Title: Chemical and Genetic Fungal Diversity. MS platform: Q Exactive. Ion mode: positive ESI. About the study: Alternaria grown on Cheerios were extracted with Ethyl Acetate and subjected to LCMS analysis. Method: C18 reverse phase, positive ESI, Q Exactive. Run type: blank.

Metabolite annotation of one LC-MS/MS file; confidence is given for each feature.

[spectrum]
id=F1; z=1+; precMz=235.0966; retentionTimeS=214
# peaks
235.096 Th / 70 <C13H15O4+ (precursor)>
218.089 Th / 7
217.086 Th / 100 <C13H13O3+ loss of H2O>
193.086 Th / 5 <C11H13O3+ loss of C2H2O>
191.070 Th / 30 <C11H11O3+ loss of C2H4O>
189.091 Th / 32 <C12H13O2+ loss of CH2O2>
185.060 Th / 16 <C12H9O2+ loss of CH6O2>
179.070 Th / 21 <C10H11O3+ loss of C3H4O>
175.075 Th / 30 <C11H11O2+ loss of C2H4O2>
174.067 Th / 10 <C11H10O2+•>
161.096 Th / 16 <C11H13O+ loss of C2H2O3>
150.023 Th / 4
136.001 Th / 6
117.990 Th / 5
Annotation: Ion C13H15O4+, likely [M+H]+ of C13H14O4; structure open.

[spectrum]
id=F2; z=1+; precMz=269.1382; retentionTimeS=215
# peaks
269.138 Th / 100 <C14H21O5+ (precursor)>
251.128 Th / 23 <C14H19O4+ loss of H2O>
225.112 Th / 38 <C12H17O4+ loss of C2H4O>
224.104 Th / 23 <C12H16O4+•>
209.117 Th / 43 <C12H17O3+ loss of C2H4O2>
207.101 Th / 28 <C12H15O3+ loss of C2H6O2>
192.078 Th / 14 <C11H12O3+•>
181.086 Th / 18 <C10H13O3+ loss of C4H8O2>
177.088 Th / 34
165.091 Th / 15 <C10H13O2+ loss of C4H8O3>
163.073 Th / 32
147.080 Th / 13 <C10H11O+ loss of C4H10O4>
139.075 Th / 13 <C8H11O2+ loss of C6H10O3>
113.060 Th / 17 <C6H9O2+ loss of C8H12O3>
Annotation: Ion C14H21O5+, likely [M+H]+ of C14H20O5; structure open.
Ranked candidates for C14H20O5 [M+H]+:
  COc1cc(C(C)=CC(C)(O)C(C)O)oc(=O)c1C, p=20%
  COc1cc(C(C)(O)C=C(C)C(C)O)oc(=O)c1C, p=4%
  other, p=76%

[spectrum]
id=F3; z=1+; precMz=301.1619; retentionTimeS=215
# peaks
261.075 Th / 4
239.125 Th / 8 <C9H15N6O2+ loss of C2H6O2>
225.109 Th / 13 <C8H13N6O2+ loss of C3H8O2>
207.099 Th / 9 <C8H11N6O+ loss of C3H10O3>
195.099 Th / 10 <C7H11N6O+ loss of C4H10O3>
177.088 Th / 19
165.088 Th / 6 <C6H9N6+ loss of C5H12O4>
163.073 Th / 100 <C6H7N6+ loss of C5H14O4>
147.044 Th / 7
Annotation: Ion C11H21N6O4+, likely [M+H]+ of C11H20N6O4; structure open.
Ranked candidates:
  COCNc1nc(N(CO)COC)nc(N(CO)COC)n1 as [M+H-H2O]+, p=18%
  COCNc1nc(NC(C)=O)nc(N(COC)COC)n1 as [M+H]+, p=7%
  COCN(CO)c1nc(NCO)nc(N(COC)COC)n1 as [M+H-H2O]+, p=6%
  COCNc1nc(N(C)COC)nc(N(C=O)COC)n1 as [M+H]+, p=4%
  other, p=65%

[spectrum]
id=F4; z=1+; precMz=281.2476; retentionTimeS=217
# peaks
263.237 Th / 55 <C18H31O+ loss of H2O>
258.092 Th / 53
245.226 Th / 67 <C18H29+ loss of 2 H2O>
175.148 Th / 44
133.101 Th / 41 <C10H13+ loss of C8H20O2>
123.117 Th / 46 <C9H15+ loss of C9H18O2>
111.117 Th / 41 <C8H15+ loss of C10H18O2>
109.101 Th / 54 <C8H13+ loss of C10H20O2>
97.101 Th / 100 <C7H13+ loss of C11H20O2>
95.086 Th / 82 <C7H11+ loss of C11H22O2>
83.086 Th / 96 <C6H11+ loss of C12H22O2>
81.070 Th / 80 <C6H9+>
69.070 Th / 98 <C5H9+>
55.055 Th / 39 <C4H7+>
Annotation: Composition C18H33O2+; not identified further. Likely class: Fatty Acyls.

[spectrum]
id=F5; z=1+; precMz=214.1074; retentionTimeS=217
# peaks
214.107 Th / 22 <C10H16NO4+ (precursor)>
196.097 Th / 6 <C10H14NO3+ loss of H2O>
173.100 Th / 4
172.097 Th / 100 <C8H14NO3+ loss of C2H2O>
149.940 Th / 6
140.034 Th / 4 <C6H6NO3+ loss of C4H10O>
86.096 Th / 9 <C5H12N+ loss of C5H4O4>
85.065 Th / 7 <C5H9O+ loss of C5H7NO3>
57.070 Th / 10 <C4H9+ loss of C6H7NO4>
Annotation: Composition C10H16NO4+; not identified further.

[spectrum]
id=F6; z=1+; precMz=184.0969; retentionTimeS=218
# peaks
184.097 Th / 100 <C9H14NO3+ (precursor)>
167.070 Th / 23 <C9H11O3+ loss of NH3>
166.086 Th / 10 <C9H12NO2+ loss of H2O>
157.086 Th / 5 <C8H13O3+ loss of HCN>
156.138 Th / 7
139.075 Th / 39 <C8H11O2+ loss of CH3NO>
125.060 Th / 30 <C7H9O2+ loss of C2H5NO>
101.079 Th / 4
100.076 Th / 41 <C5H10NO+ loss of C4H4O2>
97.065 Th / 4 <C6H9O+ loss of C3H5NO2>
83.049 Th / 6 <C5H7O+ loss of C4H7NO2>
73.084 Th / 5
72.081 Th / 61 <C4H10N+ loss of C5H4O3>
57.070 Th / 15 <C4H9+ loss of C5H5NO3>
Annotation: Ion C9H14NO3+, likely [M+H]+ of C9H13NO3; structure open.
Ranked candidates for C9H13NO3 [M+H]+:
  3-Aipta, CC(=O)C1=C(O)C(C(C)C)NC1=O, p=25%
  5-ethyl-3-(1-hydroxyethylidene)piperidine-2,4-dione, CCC1CNC(=O)C(=C(C)O)C1=O, p=9%
  other, p=66%

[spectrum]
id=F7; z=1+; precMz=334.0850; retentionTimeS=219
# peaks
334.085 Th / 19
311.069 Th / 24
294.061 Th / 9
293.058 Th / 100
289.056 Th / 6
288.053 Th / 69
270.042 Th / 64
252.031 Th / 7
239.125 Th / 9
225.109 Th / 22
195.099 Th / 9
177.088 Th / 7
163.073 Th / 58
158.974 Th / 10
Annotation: Unassigned.

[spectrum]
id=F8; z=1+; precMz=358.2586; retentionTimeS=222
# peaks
358.258 Th / 100 <C19H36NO5+ (precursor)>
259.173 Th / 7
258.170 Th / 79 <C13H24NO4+ loss of C6H12O>
218.139 Th / 18 <C10H20NO4+ loss of C9H16O>
201.112 Th / 12 <C10H17O4+ loss of C9H19NO>
184.170 Th / 3 <C11H22NO+ loss of C8H14O4>
145.049 Th / 6 <C6H9O4+>
144.065 Th / 4 <C6H10NO3+>
123.117 Th / 4 <C9H15+>
102.091 Th / 5 <C5H12NO+>
101.023 Th / 13 <C4H5O3+>
85.065 Th / 5 <C5H9O+>
84.081 Th / 5 <C5H10N+>
Annotation: Ion C19H36NO5+, likely [M+H]+ of C19H35NO5; structure open.
Ranked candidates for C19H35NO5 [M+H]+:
  CCCCOC(=O)CCC(=O)OCCN1C(C)(C)CC(O)CC1(C)C (in silico), p=20%
  CC(C)COC(=O)CCC(=O)OCCN1C(C)(C)CC(O)CC1(C)C (in silico), p=3%
  other, p=77%

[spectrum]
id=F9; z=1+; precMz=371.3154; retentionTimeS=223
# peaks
323.144 Th / 4
261.107 Th / 22
177.054 Th / 5
147.065 Th / 100 <C6H11O4+>
129.055 Th / 71 <C6H9O3+>
111.044 Th / 41 <C6H7O2+>
101.060 Th / 40 <C5H9O2+>
83.049 Th / 5
71.086 Th / 23 <C5H11+>
57.070 Th / 18 <C4H9+>
55.055 Th / 6 <C4H7+>
Annotation: Tentative: Di(2-ethylhexyl) adipate (C22H42O4, [M+H]+), CCCCC(CC)COC(=O)CCCCC(=O)OCC(CC)CCCC, or a close isomer. Compound class: Lipids and lipid-like molecules / Fatty Acyls.

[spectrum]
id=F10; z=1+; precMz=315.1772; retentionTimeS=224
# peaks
239.125 Th / 14 <C9H15N6O2+ loss of C3H8O2>
209.114 Th / 8 <C8H13N6O+ loss of C4H10O3>
207.099 Th / 6
177.088 Th / 20
163.073 Th / 100 <C6H7N6+ loss of C6H16O4>
Annotation: Composition C12H23N6O4+; not identified further. This ion alone may not settle the call.

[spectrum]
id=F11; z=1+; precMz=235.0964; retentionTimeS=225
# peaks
235.096 Th / 89 <C13H15O4+ (precursor)>
218.089 Th / 7
217.086 Th / 100 <C13H13O3+ loss of H2O>
207.065 Th / 4 <C11H11O4+ loss of C2H4>
191.070 Th / 31 <C11H11O3+ loss of C2H4O>
189.091 Th / 36 <C12H13O2+ loss of CH2O2>
185.060 Th / 16 <C12H9O2+ loss of CH6O2>
179.071 Th / 5 <C10H11O3+ loss of C3H4O>
175.075 Th / 32 <C11H11O2+ loss of C2H4O2>
174.068 Th / 9
161.096 Th / 19 <C11H13O+ loss of C2H2O3>
119.085 Th / 4 <C9H11+ loss of C4H4O4>
95.085 Th / 4 <C7H11+ loss of C6H4O4>
81.070 Th / 4 <C6H9+ loss of C7H6O4>
Annotation: Ion C13H15O4+, likely [M+H]+ of C13H14O4; structure open.

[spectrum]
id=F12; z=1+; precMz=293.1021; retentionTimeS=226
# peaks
275.091 Th / 32 <C15H15O5+ loss of H2O>
258.084 Th / 8
257.081 Th / 100 <C15H13O4+ loss of 2 H2O>
239.070 Th / 7 <C15H11O3+ loss of 3 H2O>
231.101 Th / 5 <C14H15O3+ loss of CH2O3>
229.086 Th / 22 <C14H13O3+ loss of CH2O2 + H2O>
213.091 Th / 5 <C14H13O2+ loss of CH4O4>
211.076 Th / 4 <C14H11O2+ loss of CH6O4>
201.091 Th / 7 <C13H13O2+ loss of C2H4O4>
Annotation: [M+H]+ of Altenuene (C15H16O6); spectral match. COc1cc(O)c2c(c1)C1=CC(O)C(O)CC1(C)OC2=O. Belongs to Organoheterocyclic compounds / Benzopyrans.

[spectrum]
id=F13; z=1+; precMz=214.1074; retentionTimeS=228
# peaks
214.107 Th / 23 <C10H16NO4+ (precursor)>
196.097 Th / 6 <C10H14NO3+ loss of H2O>
173.100 Th / 4
172.097 Th / 100 <C8H14NO3+ loss of C2H2O>
86.096 Th / 9 <C5H12N+ loss of C5H4O4>
85.065 Th / 7 <C5H9O+ loss of C5H7NO3>
57.070 Th / 10 <C4H9+ loss of C6H7NO4>
Annotation: Composition C10H16NO4+; not identified further.

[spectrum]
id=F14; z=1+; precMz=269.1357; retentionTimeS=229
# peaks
207.099 Th / 19 <C10H16NaO3+ loss of C2H6O2>
177.088 Th / 100 <C9H14NaO2+ loss of C3H8O3>
163.072 Th / 93 <C8H12NaO2+ loss of C4H10O3>
Annotation: Composition C12H22NaO5+; not identified further. This ion alone may not settle the call.

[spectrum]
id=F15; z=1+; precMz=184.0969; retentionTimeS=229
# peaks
184.097 Th / 100 <C9H14NO3+ (precursor)>
167.070 Th / 23 <C9H11O3+ loss of NH3>
166.086 Th / 10 <C9H12NO2+ loss of H2O>
157.086 Th / 5 <C8H13O3+ loss of HCN>
142.086 Th / 4 <C7H12NO2+ loss of C2H2O>
142.050 Th / 4 <C6H8NO3+ loss of C3H6>
139.075 Th / 40 <C8H11O2+ loss of CH3NO>
125.060 Th / 31 <C7H9O2+ loss of C2H5NO>
123.044 Th / 3 <C7H7O2+ loss of C2H7NO>
121.065 Th / 4 <C8H9O+ loss of CH5NO2>
100.076 Th / 9 <C5H10NO+ loss of C4H4O2>
97.065 Th / 5 <C6H9O+ loss of C3H5NO2>
81.070 Th / 3 <C6H9+ loss of C3H5NO3>
72.081 Th / 12 <C4H10N+ loss of C5H4O3>
Annotation: Ion C9H14NO3+, likely [M+H]+ of C9H13NO3; structure open.
Ranked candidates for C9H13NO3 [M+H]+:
  3-Aipta, CC(=O)C1=C(O)C(C(C)C)NC1=O, p=15%
  other, p=85%

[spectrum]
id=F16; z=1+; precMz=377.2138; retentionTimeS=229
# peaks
283.151 Th / 28 <C11H19N6O3+ loss of C3H10O3>
269.135 Th / 20
253.141 Th / 5
239.125 Th / 13
208.102 Th / 5
207.099 Th / 100 <C8H11N6O+ loss of C6H18O5>
177.088 Th / 100 <C7H9N6+>
163.073 Th / 42 <C6H7N6+>
Annotation: C14H28N6O6, [M+H]+, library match (level 2). SMILES COCN(CO)c1nc(N(COC)COC)nc(N(COC)COC)n1 Regioisomers cannot be ruled out by MS2.

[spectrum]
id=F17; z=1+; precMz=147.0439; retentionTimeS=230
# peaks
147.044 Th / 100 <C9H7O2+ (precursor)>
120.052 Th / 5
119.049 Th / 83 <C8H7O+ loss of CO>
91.054 Th / 18 <C7H7+ loss of C2O2>
Annotation: Composition C9H7O2+; not identified further.

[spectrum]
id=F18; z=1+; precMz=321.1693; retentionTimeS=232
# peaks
321.169 Th / 96 <C18H25O5+ (precursor)>
303.159 Th / 78 <C18H23O4+ loss of H2O>
285.148 Th / 73 <C18H21O3+ loss of 2 H2O>
267.138 Th / 51 <C18H19O2+ loss of 3 H2O>
257.153 Th / 33 <C17H21O2+ loss of CH2O2 + H2O>
231.065 Th / 54
193.139 Th / 40
181.122 Th / 65 <C11H17O2+ loss of C7H8O3>
163.112 Th / 100 <C11H15O+ loss of C7H10O4>
145.101 Th / 27 <C11H13+ loss of C7H12O5>
141.055 Th / 27 <C7H9O3+ loss of C11H16O2>
123.044 Th / 48 <C7H7O2+ loss of C11H18O3>
121.101 Th / 37 <C9H13+>
102.091 Th / 30
Annotation: Ion C18H25O5+, likely [M+H]+ of C18H24O5; structure open.
Ranked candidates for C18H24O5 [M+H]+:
  CC12CCC3C(CCC4(O)C(O)C(=O)C=CC34O)C1CCC2=O, p=4%
  Tricycloalternarene L, CC(CCC(=O)O)C1=CCC2(C)OC3=C(CC12)C(=O)CCC3O, p=3%
  Tricycloalternarene a, CC(CCC(=O)O)C1=CCC2(C)OC3=C(CC12)C(=O)C(O)CC3, p=3%
  other, p=90%

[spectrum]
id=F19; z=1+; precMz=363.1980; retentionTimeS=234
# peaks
287.146 Th / 6 <C10H19N6O4+ loss of C3H8O2>
269.136 Th / 35 <C10H17N6O3+ loss of C3H10O3>
239.125 Th / 20
225.109 Th / 19
208.102 Th / 4
207.099 Th / 81
177.088 Th / 70 <C7H9N6+ loss of C6H18O6>
163.073 Th / 100 <C6H7N6+>
Annotation: Ion C13H27N6O6+, likely [M+H]+ of C13H26N6O6; structure open. Likely class: Organonitrogen compounds.
Ranked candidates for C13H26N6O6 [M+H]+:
  COCN(CO)c1nc(N(CO)COC)nc(N(COC)COC)n1, p=46%
  COCN(COC)c1nc(N(CO)CO)nc(N(COC)COC)n1, p=23%
  other, p=31%

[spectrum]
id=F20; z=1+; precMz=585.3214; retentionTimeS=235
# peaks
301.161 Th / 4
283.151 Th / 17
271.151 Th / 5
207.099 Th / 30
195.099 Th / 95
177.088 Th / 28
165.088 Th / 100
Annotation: Not annotated.

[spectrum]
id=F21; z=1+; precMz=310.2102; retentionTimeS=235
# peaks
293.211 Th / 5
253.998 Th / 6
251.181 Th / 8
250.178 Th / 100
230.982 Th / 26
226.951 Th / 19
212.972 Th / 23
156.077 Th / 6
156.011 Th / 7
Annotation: Not annotated.

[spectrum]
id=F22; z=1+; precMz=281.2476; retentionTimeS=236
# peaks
263.237 Th / 61 <C18H31O+ loss of H2O>
258.092 Th / 71
245.226 Th / 67 <C18H29+ loss of 2 H2O>
226.951 Th / 70
175.148 Th / 46
133.101 Th / 49 <C10H13+ loss of C8H20O2>
111.117 Th / 46 <C8H15+ loss of C10H18O2>
109.101 Th / 59 <C8H13+ loss of C10H20O2>
107.085 Th / 52 <C8H11+ loss of C10H22O2>
97.101 Th / 100 <C7H13+ loss of C11H20O2>
95.085 Th / 78 <C7H11+ loss of C11H22O2>
83.085 Th / 91 <C6H11+ loss of C12H22O2>
81.070 Th / 73 <C6H9+>
69.070 Th / 98 <C5H9+>
Annotation: Composition C18H33O2+; not identified further.

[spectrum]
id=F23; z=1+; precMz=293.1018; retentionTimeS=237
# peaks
275.091 Th / 27 <C15H15O5+ loss of H2O>
258.084 Th / 9
257.081 Th / 100 <C15H13O4+ loss of 2 H2O>
239.070 Th / 10 <C15H11O3+ loss of 3 H2O>
231.102 Th / 4 <C14H15O3+ loss of CH2O3>
229.086 Th / 21 <C14H13O3+ loss of CH2O2 + H2O>
213.091 Th / 6 <C14H13O2+ loss of CH4O4>
211.075 Th / 4 <C14H11O2+ loss of CH6O4>
201.091 Th / 7 <C13H13O2+ loss of C2H4O4>
Annotation: C15H16O6, seen as [M+H]+. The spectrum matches Altenuene, COc1cc(O)c2c(c1)C1=CC(O)C(O)CC1(C)OC2=O (MSI level 2). No standard was run, so an isomer is possible. Compound class: Benzopyrans.

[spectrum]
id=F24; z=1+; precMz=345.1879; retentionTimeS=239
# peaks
239.125 Th / 7 <C9H15N6O2+ loss of C4H10O3>
207.099 Th / 49
177.088 Th / 100 <C7H9N6+ loss of C6H16O5>
177.055 Th / 6
163.073 Th / 51 <C6H7N6+ loss of C7H18O5>
Annotation: Composition C13H25N6O5+; not identified further. This ion alone may not settle the call.

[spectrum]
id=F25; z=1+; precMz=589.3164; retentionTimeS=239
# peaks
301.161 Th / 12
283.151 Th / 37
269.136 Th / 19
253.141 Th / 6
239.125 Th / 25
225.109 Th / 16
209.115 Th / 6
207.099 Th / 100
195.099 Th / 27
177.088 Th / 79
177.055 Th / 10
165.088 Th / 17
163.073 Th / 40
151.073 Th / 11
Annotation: No annotation.

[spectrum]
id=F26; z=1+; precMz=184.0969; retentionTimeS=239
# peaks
184.097 Th / 100 <C9H14NO3+ (precursor)>
167.070 Th / 22 <C9H11O3+ loss of NH3>
166.086 Th / 10 <C9H12NO2+ loss of H2O>
157.086 Th / 5 <C8H13O3+ loss of HCN>
142.086 Th / 4 <C7H12NO2+ loss of C2H2O>
142.050 Th / 3 <C6H8NO3+ loss of C3H6>
139.075 Th / 39 <C8H11O2+ loss of CH3NO>
125.060 Th / 29 <C7H9O2+ loss of C2H5NO>
123.044 Th / 3 <C7H7O2+ loss of C2H7NO>
121.065 Th / 4 <C8H9O+ loss of CH5NO2>
100.076 Th / 3 <C5H10NO+ loss of C4H4O2>
97.065 Th / 5 <C6H9O+ loss of C3H5NO2>
81.070 Th / 3 <C6H9+ loss of C3H5NO3>
72.081 Th / 5 <C4H10N+ loss of C5H4O3>
Annotation: Ion C9H14NO3+, likely [M+H]+ of C9H13NO3; structure open.
Ranked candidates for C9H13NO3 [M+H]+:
  3-Aipta, CC(=O)C1=C(O)C(C(C)C)NC1=O, p=15%
  other, p=85%

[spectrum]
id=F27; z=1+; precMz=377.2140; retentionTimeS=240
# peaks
301.162 Th / 4 <C11H21N6O4+ loss of C3H8O2>
283.151 Th / 26 <C11H19N6O3+ loss of C3H10O3>
269.135 Th / 19
253.141 Th / 5
239.125 Th / 18
208.102 Th / 7
207.099 Th / 100 <C8H11N6O+ loss of C6H18O5>
178.092 Th / 6
177.088 Th / 99 <C7H9N6+>
163.073 Th / 50 <C6H7N6+>
Annotation: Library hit: COCN(CO)c1nc(N(COC)COC)nc(N(COC)COC)n1; C14H28N6O6; [M+H]+.

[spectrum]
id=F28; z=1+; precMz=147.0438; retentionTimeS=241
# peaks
147.044 Th / 100 <C9H7O2+ (precursor)>
124.015 Th / 4
123.964 Th / 7
120.052 Th / 4
119.085 Th / 4
119.049 Th / 66 <C8H7O+ loss of CO>
118.065 Th / 15
105.070 Th / 3
91.054 Th / 19 <C7H7+ loss of C2O2>
Annotation: Composition C9H7O2+; not identified further.

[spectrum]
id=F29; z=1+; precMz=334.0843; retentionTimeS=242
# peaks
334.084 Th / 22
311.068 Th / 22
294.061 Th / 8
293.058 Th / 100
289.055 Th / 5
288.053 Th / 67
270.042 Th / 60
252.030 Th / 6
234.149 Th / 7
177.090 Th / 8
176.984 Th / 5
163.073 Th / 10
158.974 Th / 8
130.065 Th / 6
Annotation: Unknown.

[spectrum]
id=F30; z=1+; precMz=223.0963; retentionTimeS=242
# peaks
223.096 Th / 100 <C12H15O4+ (precursor)>
205.086 Th / 26 <C12H13O3+ loss of H2O>
205.032 Th / 5
182.090 Th / 4
181.086 Th / 88 <C10H13O3+ loss of C2H2O>
177.091 Th / 4 <C11H13O2+ loss of CH2O2>
159.969 Th / 6
153.091 Th / 4 <C9H13O2+ loss of C3H2O2>
149.060 Th / 5 <C9H9O2+ loss of C3H6O2>
147.044 Th / 10 <C9H7O2+ loss of C3H8O2>
145.065 Th / 6 <C10H9O+ loss of C2H6O3>
141.959 Th / 5
113.964 Th / 4
111.044 Th / 28 <C6H7O2+ loss of C6H8O2>
Annotation: Ion C12H15O4+, likely [M+H]+ of C12H14O4; structure open.
Ranked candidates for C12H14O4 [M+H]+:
  Phomapyrone D, COc1cc(C(C)=CC(C)=O)oc(=O)c1C, p=12%
  COc1cc(=O)oc(C(C)=CC(C)=O)c1C (in silico), p=4%
  Chenopodolan F, COC1=C(C)OC2OC(C)=CC(C(C)=O)=C12, p=3%
  COc1cc(C=C(C)C(C)=O)oc(=O)c1C (in silico), p=3%
  other, p=78%

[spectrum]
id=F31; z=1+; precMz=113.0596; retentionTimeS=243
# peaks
113.060 Th / 100 <C6H9O2+ (precursor)>
96.081 Th / 10
96.008 Th / 4
95.049 Th / 3 <C6H7O+ loss of H2O>
79.054 Th / 4
70.065 Th / 4
70.029 Th / 7
69.070 Th / 4 <C5H9+ loss of CO2>
69.034 Th / 65 <C4H5O+ loss of C2H4O>
68.050 Th / 5
67.054 Th / 4 <C5H7+ loss of CH2O2>
Annotation: Composition C6H9O2+; not identified further. Possibly formed in the source.

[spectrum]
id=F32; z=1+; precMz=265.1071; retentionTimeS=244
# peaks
265.107 Th / 16 <C14H17O5+ (precursor)>
247.096 Th / 7 <C14H15O4+ loss of H2O>
205.086 Th / 5 <C12H13O3+ loss of C2H4O2>
204.110 Th / 7
203.107 Th / 100 <C13H15O2+ loss of CH2O3>
173.060 Th / 5 <C11H9O2+ loss of C3H8O3>
168.078 Th / 8
139.039 Th / 22 <C7H7O3+ loss of C7H10O2>
95.085 Th / 4 <C7H11+ loss of C7H6O5>
83.049 Th / 5 <C5H7O+ loss of C9H10O4>
Annotation: Composition C14H17O5+; not identified further.

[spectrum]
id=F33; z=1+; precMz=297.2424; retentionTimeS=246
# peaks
279.232 Th / 100 <C18H31O2+ loss of H2O>
256.263 Th / 71
147.117 Th / 35 <C11H15+ loss of C7H18O3>
135.117 Th / 34 <C10H15+ loss of C8H18O3>
121.101 Th / 38 <C9H13+ loss of C9H20O3>
109.101 Th / 51 <C8H13+ loss of C10H20O3>
107.085 Th / 37 <C8H11+ loss of C10H22O3>
99.080 Th / 70 <C6H11O+ loss of C12H22O2>
97.101 Th / 37 <C7H13+>
95.086 Th / 83 <C7H11+>
81.070 Th / 93 <C6H9+>
71.086 Th / 65 <C5H11+>
69.070 Th / 40 <C5H9+>
67.054 Th / 46 <C5H7+>
Annotation: Composition C18H33O3+; not identified further.
